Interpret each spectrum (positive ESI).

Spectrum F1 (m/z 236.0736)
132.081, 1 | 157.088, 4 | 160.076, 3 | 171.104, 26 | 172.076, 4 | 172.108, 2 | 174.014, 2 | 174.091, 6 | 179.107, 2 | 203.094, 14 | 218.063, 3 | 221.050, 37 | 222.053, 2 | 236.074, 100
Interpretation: The ion is C12H14NO2S+. Likely class: Naphthalenes. Possibly formed in the source. tR 25.2 min.
Peaks:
157.088: C11H11N+•
160.076: C10H10NO+ (loss of C2H4OS)
172.076: C11H10NO+ (loss of CH4OS)
203.094: C12H13NO2+•
221.050: C11H11NO2S+•
236.074: C12H14NO2S+ precursor

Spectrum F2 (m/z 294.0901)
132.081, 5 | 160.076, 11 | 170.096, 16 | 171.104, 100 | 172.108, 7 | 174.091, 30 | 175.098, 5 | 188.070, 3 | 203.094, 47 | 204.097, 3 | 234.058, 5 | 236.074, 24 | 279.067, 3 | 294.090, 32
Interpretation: Ion C13H16N3O3S+, likely [M+H]+ of C13H15N3O3S; structure open. Likely class: Naphthalenes. tR 25.2 min.
Ranked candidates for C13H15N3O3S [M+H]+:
CN(C)c1cccc2c(S(=O)(=O)NNC=O)cccc12 (in silico), p=0.13
other, p=0.87
Peaks:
132.081: C9H10N+
160.076: C10H10NO+
170.096: C12H12N+
203.094: C12H13NO2+•
234.058: C12H12NO2S+ (loss of CH4N2O)
294.090: C13H16N3O3S+ precursor

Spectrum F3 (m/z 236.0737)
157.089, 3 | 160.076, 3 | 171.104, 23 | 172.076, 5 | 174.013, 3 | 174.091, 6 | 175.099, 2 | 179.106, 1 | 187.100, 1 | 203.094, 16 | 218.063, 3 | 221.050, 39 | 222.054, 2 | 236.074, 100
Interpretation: The ion is C12H14NO2S+. Likely class: Naphthalenes. Possibly formed in the source. tR 25.2 min.
Peaks:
160.076: C10H10NO+ (loss of C2H4OS)
172.076: C11H10NO+ (loss of CH4OS)
203.094: C12H13NO2+•
218.063: C12H12NOS+ (loss of H2O)
221.050: C11H11NO2S+•
236.074: C12H14NO2S+ precursor

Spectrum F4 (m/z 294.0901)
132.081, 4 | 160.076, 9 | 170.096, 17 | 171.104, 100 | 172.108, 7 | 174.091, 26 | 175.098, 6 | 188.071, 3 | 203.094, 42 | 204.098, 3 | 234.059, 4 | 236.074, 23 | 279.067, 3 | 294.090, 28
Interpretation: Ion C13H16N3O3S+, likely [M+H]+ of C13H15N3O3S; structure open. Likely class: Naphthalenes. tR 25.3 min.
Ranked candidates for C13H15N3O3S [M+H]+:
CN(C)c1cccc2c(S(=O)(=O)NNC=O)cccc12 (in silico), p=0.13
other, p=0.87
Peaks:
160.076: C10H10NO+
170.096: C12H12N+
203.094: C12H13NO2+•
234.059: C12H12NO2S+ (loss of CH4N2O)
236.074: C12H14NO2S+ (loss of CH2N2O)
294.090: C13H16N3O3S+ precursor

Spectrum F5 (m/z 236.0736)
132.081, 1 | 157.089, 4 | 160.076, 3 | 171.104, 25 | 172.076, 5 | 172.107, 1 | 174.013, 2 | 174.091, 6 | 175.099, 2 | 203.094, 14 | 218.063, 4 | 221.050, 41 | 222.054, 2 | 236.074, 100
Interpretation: The ion is C12H14NO2S+. Possibly formed in the source. tR 25.3 min.
Peaks:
160.076: C10H10NO+ (loss of C2H4OS)
172.076: C11H10NO+ (loss of CH4OS)
203.094: C12H13NO2+•
218.063: C12H12NOS+ (loss of H2O)
221.050: C11H11NO2S+•
236.074: C12H14NO2S+ precursor

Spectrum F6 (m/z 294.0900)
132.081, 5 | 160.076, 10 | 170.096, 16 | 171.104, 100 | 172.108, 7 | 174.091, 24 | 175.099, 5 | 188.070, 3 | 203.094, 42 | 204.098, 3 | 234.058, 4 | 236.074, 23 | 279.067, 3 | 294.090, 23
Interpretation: Ion C13H16N3O3S+, likely [M+H]+ of C13H15N3O3S; structure open. Likely class: Naphthalenes. tR 25.3 min.
Ranked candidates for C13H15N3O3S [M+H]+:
CN(C)c1cccc2c(S(=O)(=O)NNC=O)cccc12 (in silico), p=0.13
other, p=0.87
Peaks:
132.081: C9H10N+
160.076: C10H10NO+
170.096: C12H12N+
203.094: C12H13NO2+•
236.074: C12H14NO2S+ (loss of CH2N2O)
294.090: C13H16N3O3S+ precursor

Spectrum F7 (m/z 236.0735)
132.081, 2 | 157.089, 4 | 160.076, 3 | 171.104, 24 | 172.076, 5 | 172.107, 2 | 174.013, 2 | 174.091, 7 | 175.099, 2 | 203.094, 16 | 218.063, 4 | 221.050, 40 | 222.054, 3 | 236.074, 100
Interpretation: The ion is C12H14NO2S+. Likely class: Naphthalenes. Possibly formed in the source. tR 25.3 min.
Peaks:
132.081: C9H10N+
157.089: C11H11N+•
160.076: C10H10NO+ (loss of C2H4OS)
172.076: C11H10NO+ (loss of CH4OS)
203.094: C12H13NO2+•
218.063: C12H12NOS+ (loss of H2O)
221.050: C11H11NO2S+•
236.074: C12H14NO2S+ precursor

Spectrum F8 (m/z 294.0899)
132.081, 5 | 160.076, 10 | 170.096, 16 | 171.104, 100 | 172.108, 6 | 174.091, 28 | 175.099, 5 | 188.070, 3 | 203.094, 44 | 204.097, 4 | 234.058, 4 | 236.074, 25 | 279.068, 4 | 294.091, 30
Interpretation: Ion C13H16N3O3S+, likely [M+H]+ of C13H15N3O3S; structure open. Likely class: Naphthalenes. tR 25.3 min.
Ranked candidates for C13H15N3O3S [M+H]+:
CN(C)c1cccc2c(S(=O)(=O)NNC=O)cccc12 (in silico), p=0.13
other, p=0.87
Peaks:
132.081: C9H10N+
160.076: C10H10NO+
170.096: C12H12N+
203.094: C12H13NO2+•
294.091: C13H16N3O3S+ precursor

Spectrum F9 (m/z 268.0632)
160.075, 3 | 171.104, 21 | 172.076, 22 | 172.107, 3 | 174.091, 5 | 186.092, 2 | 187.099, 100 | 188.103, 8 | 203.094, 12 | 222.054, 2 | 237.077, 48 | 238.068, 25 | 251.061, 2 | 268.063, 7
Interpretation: Ion C12H14NO4S+, likely [M+H]+ of C12H13NO4S; structure open. tR 25.3 min.
Peaks:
172.076: C11H10NO+ (loss of CH4O3S)
187.099: C12H13NO+•
268.063: C12H14NO4S+ precursor

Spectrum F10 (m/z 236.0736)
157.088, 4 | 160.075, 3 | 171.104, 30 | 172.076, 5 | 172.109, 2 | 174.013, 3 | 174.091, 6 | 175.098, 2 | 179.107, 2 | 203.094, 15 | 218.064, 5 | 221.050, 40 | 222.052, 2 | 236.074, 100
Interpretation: The ion is C12H14NO2S+. Likely class: Naphthalenes. Possibly formed in the source. tR 25.3 min.
Peaks:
160.075: C10H10NO+ (loss of C2H4OS)
172.076: C11H10NO+ (loss of CH4OS)
203.094: C12H13NO2+•
218.064: C12H12NOS+ (loss of H2O)
221.050: C11H11NO2S+•
236.074: C12H14NO2S+ precursor

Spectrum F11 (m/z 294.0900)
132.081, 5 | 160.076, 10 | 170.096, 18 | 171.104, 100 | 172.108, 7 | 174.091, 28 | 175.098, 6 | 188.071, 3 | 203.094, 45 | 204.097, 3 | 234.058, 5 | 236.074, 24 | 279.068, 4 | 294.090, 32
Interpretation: Ion C13H16N3O3S+, likely [M+H]+ of C13H15N3O3S; structure open. tR 25.3 min.
Ranked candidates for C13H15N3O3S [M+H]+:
CN(C)c1cccc2c(S(=O)(=O)NNC=O)cccc12 (in silico), p=0.13
other, p=0.87
Peaks:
132.081: C9H10N+
160.076: C10H10NO+
170.096: C12H12N+
203.094: C12H13NO2+•
234.058: C12H12NO2S+ (loss of CH4N2O)
294.090: C13H16N3O3S+ precursor

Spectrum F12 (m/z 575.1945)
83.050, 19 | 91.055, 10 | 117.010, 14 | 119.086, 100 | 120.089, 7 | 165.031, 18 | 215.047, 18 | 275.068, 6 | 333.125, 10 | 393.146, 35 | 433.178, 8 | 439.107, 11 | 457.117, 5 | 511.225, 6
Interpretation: C28H25F2N8O4+ fits the precursor and fragments; [M+H]+ of C28H24F2N8O4. Structure not assigned. tR 25.3 min.
Peaks:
83.050: C5H7O+
91.055: C7H7+
117.010: C3H2FN2O2+
119.086: C9H11+
165.031: C4H6FN2O4+
433.178: C26H21N6O+
439.107: C22H12FN8O2+
457.117: C22H14FN8O3+

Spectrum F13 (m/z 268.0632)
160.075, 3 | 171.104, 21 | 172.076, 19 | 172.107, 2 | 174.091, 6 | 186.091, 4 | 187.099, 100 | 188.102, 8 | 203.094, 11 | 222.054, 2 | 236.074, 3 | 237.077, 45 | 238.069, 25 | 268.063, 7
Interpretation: Ion C12H14NO4S+, likely [M+H]+ of C12H13NO4S; structure open. Likely class: Naphthalenes. tR 25.3 min.
Peaks:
172.076: C11H10NO+ (loss of CH4O3S)
187.099: C12H13NO+•
203.094: C12H13NO2+•
268.063: C12H14NO4S+ precursor

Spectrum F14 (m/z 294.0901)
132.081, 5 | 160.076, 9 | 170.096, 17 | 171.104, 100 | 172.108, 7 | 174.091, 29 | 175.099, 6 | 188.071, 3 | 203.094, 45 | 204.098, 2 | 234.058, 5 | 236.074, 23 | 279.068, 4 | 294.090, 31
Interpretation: Ion C13H16N3O3S+, likely [M+H]+ of C13H15N3O3S; structure open. Likely class: Naphthalenes. tR 25.3 min.
Ranked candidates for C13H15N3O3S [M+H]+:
CN(C)c1cccc2c(S(=O)(=O)NNC=O)cccc12 (in silico), p=0.13
other, p=0.87
Peaks:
132.081: C9H10N+
160.076: C10H10NO+
170.096: C12H12N+
203.094: C12H13NO2+•
294.090: C13H16N3O3S+ precursor

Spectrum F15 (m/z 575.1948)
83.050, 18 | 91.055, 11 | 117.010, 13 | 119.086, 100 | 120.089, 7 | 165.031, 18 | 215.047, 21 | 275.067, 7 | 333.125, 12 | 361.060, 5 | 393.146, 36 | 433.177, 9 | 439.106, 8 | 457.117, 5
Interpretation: C28H25F2N8O4+ fits the precursor and fragments; [M+H]+ of C28H24F2N8O4. Structure not assigned. tR 25.3 min.
Peaks:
83.050: C5H7O+
117.010: C3H2FN2O2+
119.086: C9H11+
275.067: C19H9F2+
439.106: C22H12FN8O2+
457.117: C22H14FN8O3+

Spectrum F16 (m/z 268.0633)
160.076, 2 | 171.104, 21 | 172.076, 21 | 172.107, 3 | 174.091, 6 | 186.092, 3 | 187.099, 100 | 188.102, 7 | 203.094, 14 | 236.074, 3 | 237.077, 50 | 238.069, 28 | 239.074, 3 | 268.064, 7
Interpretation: Ion C12H14NO4S+, likely [M+H]+ of C12H13NO4S; structure open. Likely class: Naphthalenes. tR 25.3 min.
Peaks:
172.076: C11H10NO+ (loss of CH4O3S)
187.099: C12H13NO+•
203.094: C12H13NO2+•
268.064: C12H14NO4S+ precursor

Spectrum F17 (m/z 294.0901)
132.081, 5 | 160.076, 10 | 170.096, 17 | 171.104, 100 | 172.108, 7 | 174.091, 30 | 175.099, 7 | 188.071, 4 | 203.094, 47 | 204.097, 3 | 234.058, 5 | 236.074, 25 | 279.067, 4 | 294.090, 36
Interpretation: Ion C13H16N3O3S+, likely [M+H]+ of C13H15N3O3S; structure open. Likely class: Naphthalenes. tR 25.3 min.
Ranked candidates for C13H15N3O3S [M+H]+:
CN(C)c1cccc2c(S(=O)(=O)NNC=O)cccc12 (in silico), p=0.13
other, p=0.87
Peaks:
132.081: C9H10N+
160.076: C10H10NO+
170.096: C12H12N+
203.094: C12H13NO2+•
294.090: C13H16N3O3S+ precursor

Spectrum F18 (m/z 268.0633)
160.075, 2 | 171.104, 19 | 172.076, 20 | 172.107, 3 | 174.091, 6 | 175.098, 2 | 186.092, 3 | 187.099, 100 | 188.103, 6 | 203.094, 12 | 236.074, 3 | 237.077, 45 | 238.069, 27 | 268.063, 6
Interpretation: Ion C12H14NO4S+, likely [M+H]+ of C12H13NO4S; structure open. Likely class: Naphthalenes. tR 25.3 min.
Peaks:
172.076: C11H10NO+ (loss of CH4O3S)
187.099: C12H13NO+•
203.094: C12H13NO2+•
268.063: C12H14NO4S+ precursor

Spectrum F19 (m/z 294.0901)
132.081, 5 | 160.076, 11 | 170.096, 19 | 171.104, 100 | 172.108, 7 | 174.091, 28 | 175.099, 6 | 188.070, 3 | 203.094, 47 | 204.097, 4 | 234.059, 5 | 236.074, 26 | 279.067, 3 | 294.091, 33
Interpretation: Ion C13H16N3O3S+, likely [M+H]+ of C13H15N3O3S; structure open. Likely class: Naphthalenes. tR 25.3 min.
Ranked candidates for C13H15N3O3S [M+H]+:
CN(C)c1cccc2c(S(=O)(=O)NNC=O)cccc12 (in silico), p=0.13
other, p=0.87
Peaks:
132.081: C9H10N+
160.076: C10H10NO+
170.096: C12H12N+
203.094: C12H13NO2+•
234.059: C12H12NO2S+ (loss of CH4N2O)
236.074: C12H14NO2S+ (loss of CH2N2O)
294.091: C13H16N3O3S+ precursor

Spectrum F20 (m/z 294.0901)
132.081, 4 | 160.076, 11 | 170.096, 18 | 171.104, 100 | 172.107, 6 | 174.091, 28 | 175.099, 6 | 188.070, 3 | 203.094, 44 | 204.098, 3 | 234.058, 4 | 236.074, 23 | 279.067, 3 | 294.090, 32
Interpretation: Ion C13H16N3O3S+, likely [M+H]+ of C13H15N3O3S; structure open. Likely class: Naphthalenes. tR 25.3 min.
Ranked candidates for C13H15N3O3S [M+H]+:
CN(C)c1cccc2c(S(=O)(=O)NNC=O)cccc12 (in silico), p=0.13
other, p=0.87
Peaks:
132.081: C9H10N+
160.076: C10H10NO+
170.096: C12H12N+
203.094: C12H13NO2+•
294.090: C13H16N3O3S+ precursor

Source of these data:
Source given for the study: environmental samples
Method: carbonyl derivatization
Material: fracking fluid
Title: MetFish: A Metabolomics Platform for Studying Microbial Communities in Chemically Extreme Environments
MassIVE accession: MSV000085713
